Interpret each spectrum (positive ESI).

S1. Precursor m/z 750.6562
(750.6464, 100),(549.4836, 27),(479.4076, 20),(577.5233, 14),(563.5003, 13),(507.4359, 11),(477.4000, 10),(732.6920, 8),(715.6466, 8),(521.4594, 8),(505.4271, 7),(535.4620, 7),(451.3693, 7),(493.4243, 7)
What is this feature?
Level 4: C46H88NO6+. Retention time: 574 s.
Peak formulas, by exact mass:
- 479.4076: C30H55O4+
- 493.4243: C31H57O4+
- 505.4271: C32H57O4+
- 521.4594: C33H61O4+
- 535.4620: C33H61NO4+•
- 563.5003: C36H67O4+ loss of C10H21NO2
- 577.5233: C37H69O4+ loss of C9H19NO2
- 715.6466: C46H85NO4+•

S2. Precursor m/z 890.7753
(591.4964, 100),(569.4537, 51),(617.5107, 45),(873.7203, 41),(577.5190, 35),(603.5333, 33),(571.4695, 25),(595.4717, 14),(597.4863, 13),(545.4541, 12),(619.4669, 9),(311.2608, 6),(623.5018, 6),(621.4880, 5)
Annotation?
Ion C55H104NO7+, likely [M+NH4]+ of C55H100O7; structure open. Likely class: Glycerolipids. Confidence 0.96. Retention time: 579 s.
Peak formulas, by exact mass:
- 545.4541: C35H61O4+
- 577.5190: C37H69O4+
- 591.4964: C37H67O5+
- 603.5333: C39H71O4+
- 617.5107: C39H69O5+

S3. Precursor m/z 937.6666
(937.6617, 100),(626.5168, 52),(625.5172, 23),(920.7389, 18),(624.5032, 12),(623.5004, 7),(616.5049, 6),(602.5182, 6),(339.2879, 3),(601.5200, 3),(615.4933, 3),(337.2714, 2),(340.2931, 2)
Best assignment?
Best ion formula, uncertain: C59H94KO6+. Retention time: 584 s.
Peak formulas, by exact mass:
- 339.2879: C21H39O3+
- 601.5200: C39H69O4+
- 602.5182: C41H71K+•
- 615.4933: C41H68KO+
- 616.5049: C39H68O5+•
- 624.5032: C43H69K+•
- 626.5168: C43H71K+•
- 937.6617: precursor

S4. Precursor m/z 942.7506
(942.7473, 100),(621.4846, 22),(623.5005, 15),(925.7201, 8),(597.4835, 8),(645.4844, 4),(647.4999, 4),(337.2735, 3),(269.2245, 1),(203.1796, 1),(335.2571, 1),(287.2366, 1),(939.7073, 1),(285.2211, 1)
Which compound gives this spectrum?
Ion formula C61H100NO6+; adduct and structure open. Likely class: Glycerolipids. Confidence 1.00. Retention time: 589 s.
Peak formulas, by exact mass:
- 203.1796: C15H23+
- 269.2245: C20H29+
- 285.2211: C20H29O+
- 287.2366: C20H31O+
- 335.2571: C21H35O3+
- 337.2735: C21H37O3+
- 597.4835: C39H65O4+
- 621.4846: C41H65O4+
- 623.5005: C41H67O4+
- 645.4844: C43H65O4+
- 647.4999: C43H67O4+
- 942.7473: precursor

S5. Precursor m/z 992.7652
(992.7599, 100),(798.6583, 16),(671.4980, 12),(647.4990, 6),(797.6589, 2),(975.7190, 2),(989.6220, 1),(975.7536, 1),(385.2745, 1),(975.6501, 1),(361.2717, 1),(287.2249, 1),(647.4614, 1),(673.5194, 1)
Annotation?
Formula only (level 4): ion C65H102NO6+; adduct uncertain. Retention time: 595 s.
Peak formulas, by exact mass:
- 361.2717: C23H37O3+
- 385.2745: C25H37O3+
- 647.4990: C43H67O4+
- 673.5194: C45H69O4+
- 797.6589: C58H85O+ loss of C7H17NO5
- 992.7599: precursor

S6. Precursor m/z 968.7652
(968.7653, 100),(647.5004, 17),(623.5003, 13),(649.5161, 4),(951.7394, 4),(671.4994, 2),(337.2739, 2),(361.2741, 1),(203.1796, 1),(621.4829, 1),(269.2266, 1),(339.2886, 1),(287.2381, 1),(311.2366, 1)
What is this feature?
Level 3: TG 60:12 | C63H98O6 | [M+NH4]+. Only the total of carbons and double bonds is known. Retention time: 597 s.
Peak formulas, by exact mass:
- 203.1796: C15H23+
- 269.2266: C20H29+
- 287.2381: C20H31O+
- 337.2739: C21H37O3+
- 339.2886: C21H39O3+
- 361.2741: C23H37O3+
- 623.5003: C41H67O4+
- 647.5004: C43H67O4+
- 649.5161: C43H69O4+
- 671.4994: C45H67O4+
- 951.7394: C63H99O6+ loss of NH3
- 968.7653: precursor

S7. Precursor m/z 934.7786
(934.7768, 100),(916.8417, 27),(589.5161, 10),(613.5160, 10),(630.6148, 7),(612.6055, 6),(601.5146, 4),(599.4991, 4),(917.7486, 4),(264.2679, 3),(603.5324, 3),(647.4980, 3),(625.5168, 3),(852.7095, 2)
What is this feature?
Precursor ion composition C60H104NO6+; no structure assigned. Retention time: 618 s.
Peak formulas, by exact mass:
- 264.2679: C18H34N+
- 589.5161: C38H69O4+
- 599.4991: C39H67O4+
- 601.5146: C39H69O4+
- 603.5324: C39H71O4+
- 612.6055: C42H78NO+
- 613.5160: C40H69O4+
- 625.5168: C41H69O4+
- 630.6148: C42H80NO2+
- 852.7095: C54H94NO6+ loss of C6H10
- 934.7768: precursor

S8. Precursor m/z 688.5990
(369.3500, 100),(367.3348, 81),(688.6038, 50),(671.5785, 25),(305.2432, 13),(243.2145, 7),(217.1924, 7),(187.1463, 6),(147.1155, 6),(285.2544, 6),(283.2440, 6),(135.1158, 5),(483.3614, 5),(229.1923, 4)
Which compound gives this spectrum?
Level 3: CE 20:5 | C47H74O2 | [M+NH4]+. Double-bond position and branching are not determined. Retention time: 621 s.
Peak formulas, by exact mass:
- 135.1158: C10H15+
- 283.2440: C21H31+
- 367.3348: C27H43+
- 369.3500: C27H45+
- 671.5785: C47H75O2+ loss of NH3
- 688.6038: precursor

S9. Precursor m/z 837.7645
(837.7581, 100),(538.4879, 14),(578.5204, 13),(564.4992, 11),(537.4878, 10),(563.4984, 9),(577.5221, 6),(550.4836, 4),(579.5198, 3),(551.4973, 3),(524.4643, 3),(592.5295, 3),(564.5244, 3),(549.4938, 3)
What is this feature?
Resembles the [M+NH4]+ spectrum of TG 47:1 (m/z 808.7389); the precursor differs by +CH3N. Ion C51H101N2O6+, neutral C51H97NO6. The link is tentative. Retention time: 624 s.
Peak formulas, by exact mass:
- 524.4643: C32H62NO4+
- 537.4878: C34H65O4+
- 550.4836: C34H64NO4+
- 563.4984: C31H67N2O6+
- 564.4992: C35H66NO4+
- 592.5295: C37H70NO4+
- 837.7581: precursor

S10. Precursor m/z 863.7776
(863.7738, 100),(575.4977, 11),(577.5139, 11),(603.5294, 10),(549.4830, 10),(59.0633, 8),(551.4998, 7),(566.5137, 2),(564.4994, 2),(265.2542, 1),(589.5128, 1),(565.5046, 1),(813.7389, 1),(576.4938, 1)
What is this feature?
Ion formula C53H103N2O6+; adduct and structure open. Another ion of the same compound would help confirm this. Confidence 0.94. Retention time: 624 s.
Peak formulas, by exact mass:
- 265.2542: C18H33O+
- 549.4830: C30H65N2O6+
- 551.4998: C35H67O4+
- 564.4994: C35H66NO4+
- 566.5137: C35H68NO4+
- 575.4977: C32H67N2O6+
- 577.5139: C32H69N2O6+
- 589.5128: C33H69N2O6+
- 603.5294: C34H71N2O6+
- 863.7738: precursor

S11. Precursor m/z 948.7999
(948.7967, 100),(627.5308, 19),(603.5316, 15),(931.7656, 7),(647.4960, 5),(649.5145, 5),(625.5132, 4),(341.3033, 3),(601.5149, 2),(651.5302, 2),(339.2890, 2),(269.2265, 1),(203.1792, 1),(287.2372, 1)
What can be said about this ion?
Ion formula C61H106NO6+; adduct and structure open. Likely class: Glycerolipids. Confidence 1.00. Retention time: 625 s.
Peak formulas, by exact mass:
- 203.1792: C15H23+
- 269.2265: C20H29+
- 287.2372: C20H31O+
- 339.2890: C21H39O3+
- 341.3033: C21H41O3+
- 601.5149: C39H69O4+
- 603.5316: C39H71O4+
- 627.5308: C41H71O4+
- 647.4960: C42H65NO4+•
- 649.5145: C43H69O4+
- 651.5302: C43H71O4+
- 948.7967: precursor

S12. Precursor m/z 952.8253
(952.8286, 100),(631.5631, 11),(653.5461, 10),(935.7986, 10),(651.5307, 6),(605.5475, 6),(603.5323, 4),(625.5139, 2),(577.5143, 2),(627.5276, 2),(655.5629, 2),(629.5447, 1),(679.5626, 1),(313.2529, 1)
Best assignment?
Ion formula C61H110NO6+; adduct and structure open. Likely class: Glycerolipids. Confidence 1.00. Retention time: 641 s.
Peak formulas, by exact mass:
- 313.2529: C22H33O+
- 603.5323: C39H71O4+
- 605.5475: C39H73O4+
- 631.5631: C41H75O4+
- 651.5307: C43H71O4+
- 653.5461: C43H73O4+
- 655.5629: C43H75O4+
- 679.5626: C45H75O4+
- 952.8286: precursor

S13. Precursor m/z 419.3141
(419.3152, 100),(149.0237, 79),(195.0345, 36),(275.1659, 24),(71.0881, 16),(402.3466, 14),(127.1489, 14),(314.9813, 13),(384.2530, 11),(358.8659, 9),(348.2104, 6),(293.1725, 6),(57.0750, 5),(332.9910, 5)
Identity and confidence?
Ion formula C26H43O4+; adduct and structure open. Likely class: Benzene and substituted derivatives. Confidence 1.00. Retention time: 673 s.
Ranked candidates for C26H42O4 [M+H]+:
- Diisononyl phthalate, CC(C)CCCCCCOC(=O)c1ccccc1C(=O)OCCCCCCC(C)C, p=0.22
- bis(3,4,4-trimethylhexyl) benzene-1,2-dicarboxylate, CCC(C)(C)C(C)CCOC(=O)c1ccccc1C(=O)OCCC(C)C(C)(C)CC, p=0.05
- bis(5-ethylheptyl) benzene-1,2-dicarboxylate, CCC(CC)CCCCOC(=O)c1ccccc1C(=O)OCCCCC(CC)CC, p=0.04
- bis(4,6-dimethylheptyl) benzene-1,2-dicarboxylate, CC(C)CC(C)CCCOC(=O)c1ccccc1C(=O)OCCCC(C)CC(C)C, p=0.04
- Dinonyl phthalate, CCCCCCCCCOC(=O)c1ccccc1C(=O)OCCCCCCCCC, p=0.04
- other, p=0.61
Peak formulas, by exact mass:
- 127.1489: C9H19+
- 149.0237: C8H5O3+
- 275.1659: C17H23O3+ loss of C9H20O
- 419.3152: precursor

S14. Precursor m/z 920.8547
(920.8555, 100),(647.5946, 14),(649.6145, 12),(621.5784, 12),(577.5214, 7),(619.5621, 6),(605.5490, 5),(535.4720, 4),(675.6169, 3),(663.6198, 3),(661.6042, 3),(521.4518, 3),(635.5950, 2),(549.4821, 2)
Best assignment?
Formula only (level 4): ion C58H114NO6+; adduct uncertain. Retention time: 674 s.
Peak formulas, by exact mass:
- 535.4720: C34H63O4+
- 577.5214: C37H69O4+
- 605.5490: C39H73O4+
- 619.5621: C40H75O4+
- 621.5784: C40H77O4+
- 635.5950: C41H79O4+
- 647.5946: C42H79O4+
- 649.6145: C42H81O4+
- 661.6042: C42H79NO4+•
- 675.6169: C43H81NO4+•
- 920.8555: precursor

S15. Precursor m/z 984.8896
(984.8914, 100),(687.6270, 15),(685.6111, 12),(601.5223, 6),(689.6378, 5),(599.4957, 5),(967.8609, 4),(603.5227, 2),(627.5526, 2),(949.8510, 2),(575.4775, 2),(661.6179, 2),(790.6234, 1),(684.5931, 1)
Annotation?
Ion formula C63H118NO6+; adduct and structure open. Likely class: Glycerolipids. Confidence 1.00. Retention time: 674 s.
Peak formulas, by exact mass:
- 601.5223: C39H69O4+
- 603.5227: C38H69NO4+•
- 627.5526: C38H75O6+
- 661.6179: C43H81O4+
- 684.5931: C44H78NO4+
- 685.6111: C45H81O4+
- 687.6270: C45H83O4+
- 984.8914: precursor

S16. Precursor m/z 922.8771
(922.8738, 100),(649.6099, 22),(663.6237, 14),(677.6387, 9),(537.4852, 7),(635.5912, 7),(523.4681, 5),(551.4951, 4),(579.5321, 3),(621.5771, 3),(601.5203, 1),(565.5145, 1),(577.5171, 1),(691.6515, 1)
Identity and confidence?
Level 3: TG 55:0 | C58H112O6 | [M+NH4]+. Only the total of carbons and double bonds is known. Retention time: 687 s.
Peak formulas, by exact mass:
- 537.4852: C34H65O4+
- 579.5321: C37H71O4+
- 621.5771: C40H77O4+
- 649.6099: C42H81O4+
- 663.6237: C43H83O4+
- 922.8738: precursor

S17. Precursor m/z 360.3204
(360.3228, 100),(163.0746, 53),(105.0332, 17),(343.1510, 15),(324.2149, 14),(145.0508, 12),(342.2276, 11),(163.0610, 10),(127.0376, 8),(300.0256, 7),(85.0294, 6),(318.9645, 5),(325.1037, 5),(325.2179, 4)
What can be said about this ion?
No confident match or formula. Retention time: 691 s.

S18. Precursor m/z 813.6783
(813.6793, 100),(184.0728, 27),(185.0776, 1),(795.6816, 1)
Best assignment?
Lipid SM 42:2;O2 (C47H93N2O6P, [M+H]+); chains and positions are not fixed. Confidence 0.95. Retention time: 747 s.
Peak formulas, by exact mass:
- 184.0728: C5H15NO4P+
- 813.6793: precursor

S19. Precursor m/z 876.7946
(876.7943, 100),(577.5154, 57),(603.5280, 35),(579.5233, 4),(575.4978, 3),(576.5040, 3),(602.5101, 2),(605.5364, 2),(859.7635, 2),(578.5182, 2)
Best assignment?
Ion C55H106NO6+, likely [M+NH4]+ of C55H102O6; structure open. Likely class: Glycerolipids. Confidence 1.00. Retention time: 784 s.
Peak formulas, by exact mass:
- 577.5154: C37H69O4+
- 876.7943: precursor

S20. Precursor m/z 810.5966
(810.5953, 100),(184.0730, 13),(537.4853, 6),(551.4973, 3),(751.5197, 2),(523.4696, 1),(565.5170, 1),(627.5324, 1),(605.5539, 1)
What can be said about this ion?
Ion C46H85NO8P+, likely [M+H]+ of C46H84NO8P; structure open. Likely class: Glycerophospholipids. Confidence 0.97. Retention time: 822 s.
Peak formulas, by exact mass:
- 184.0730: C5H15NO4P+
- 523.4696: C33H63O4+
- 537.4853: C34H65O4+
- 565.5170: C36H69O4+
- 627.5324: C41H71O4+ loss of C5H14NO4P
- 810.5953: precursor

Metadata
Organism or sample type: Homo sapiens
Treatment: before aromatase inhibitor therapy
Method: positive mode
Time: baseline
Material: serum
Clinical group: stopped therapy within 6 months due to arthralgia
Project: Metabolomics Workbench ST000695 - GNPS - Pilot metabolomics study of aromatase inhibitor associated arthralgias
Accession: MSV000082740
